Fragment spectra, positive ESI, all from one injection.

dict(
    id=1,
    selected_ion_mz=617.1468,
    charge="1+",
    msms=[(77.102,34),(246.202,38),(251.179,35,"C19H23+"),(293.042,806,"C15H10NaO5+"),(293.073,68,"C7H17O12+"),(329.086,35),(347.094,485,"C12H20NaO10+"),(617.147,1000,"C27H30NaO15+ precursor")]
)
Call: Composition C27H30NaO15+; not identified further. Elutes at 2.0 min.
Chance of each structure for C27H30O15 [M+Na]+: genistin 7-gentiobioside, O=c1c(-c2ccc(O)cc2)coc2cc(OC3OC(COC4OC(CO)C(O)C(O)C4O)C(O)C(O)C3O)cc(O)c12: 0.17 | O=c1c(-c2ccc(O)cc2)coc2cc(OC3OC(CO)C(O)C(O)C3OC3OC(CO)C(O)C(O)C3O)cc(O)c12: 0.07 | O=c1cc(-c2ccccc2)oc2cc(O)c(OC3OC(CO)C(OC4OC(CO)C(O)C(O)C4O)C(O)C3O)c(O)c12: 0.05 | O=c1cc(-c2ccc(O)cc2)oc2cc(OC3OC(COC4OC(O)C(O)C(O)C4CO)C(O)C(O)C3O)cc(O)c12: 0.05 | other: 0.66

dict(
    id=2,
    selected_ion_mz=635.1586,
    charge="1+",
    msms=[(121.045,51),(189.961,62),(192.069,56),(293.042,380,"C15H10NaO5+"),(311.051,60),(347.094,1000,"C12H20NaO10+"),(473.103,60),(534.860,58),(583.198,58),(617.147,585,"C27H30NaO15+ loss of H2O"),(635.159,812,"C27H32NaO16+ precursor")]
)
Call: Likely formula C27H32O16 ([M+Na]+, ion C27H32NaO16+). Elutes at 2.0 min.

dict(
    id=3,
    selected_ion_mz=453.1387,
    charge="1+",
    msms=[(85.029,123,"C4H5O2+"),(97.029,70,"C5H5O2+"),(123.044,458,"C7H7O2+"),(139.039,1000,"C7H7O3+"),(147.044,71,"C9H7O2+"),(163.039,73,"C9H7O3+"),(165.055,237,"C9H9O3+"),(181.050,69,"C9H9O4+"),(205.051,55,"C11H9O4+"),(235.061,56,"C12H11O5+"),(273.077,56,"C15H13O5+"),(291.086,308,"C15H15O6+"),(337.763,69),(337.801,67)]
)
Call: Likely formula C21H24O11 ([M+H]+, ion C21H25O11+). Likely class: Flavonoids. Elutes at 2.4 min.
Chance of each structure for C21H24O11 [M+H]+: Catechin 7-O-glucopyranoside, OCC1OC(Oc2cc(O)c3c(c2)OC(c2ccc(O)c(O)c2)C(O)C3)C(O)C(O)C1O: 0.50 | Catechin-5-O-glucoside, OCC1OC(Oc2cc(O)cc3c2CC(O)C(c2ccc(O)c(O)c2)O3)C(O)C(O)C1O: 0.17 | Catechin 4'-O-glucopyranoside, OCC1OC(Oc2ccc(C3Oc4cc(O)cc(O)c4CC3O)cc2O)C(O)C(O)C1O: 0.07 | Catechin 3'-glucoside, OCC1OC(Oc2cc(C3Oc4cc(O)cc(O)c4CC3O)ccc2O)C(O)C(O)C1O: 0.05 | other: 0.21

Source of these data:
Sample origin: Malvaviscus arboreus
Instrument: Orbitrap Fusion
Study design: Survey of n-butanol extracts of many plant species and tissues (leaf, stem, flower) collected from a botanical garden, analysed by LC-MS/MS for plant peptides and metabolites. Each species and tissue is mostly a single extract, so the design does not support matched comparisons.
Sample: material: flower; setting: botanical garden, adult live plants
Dataset: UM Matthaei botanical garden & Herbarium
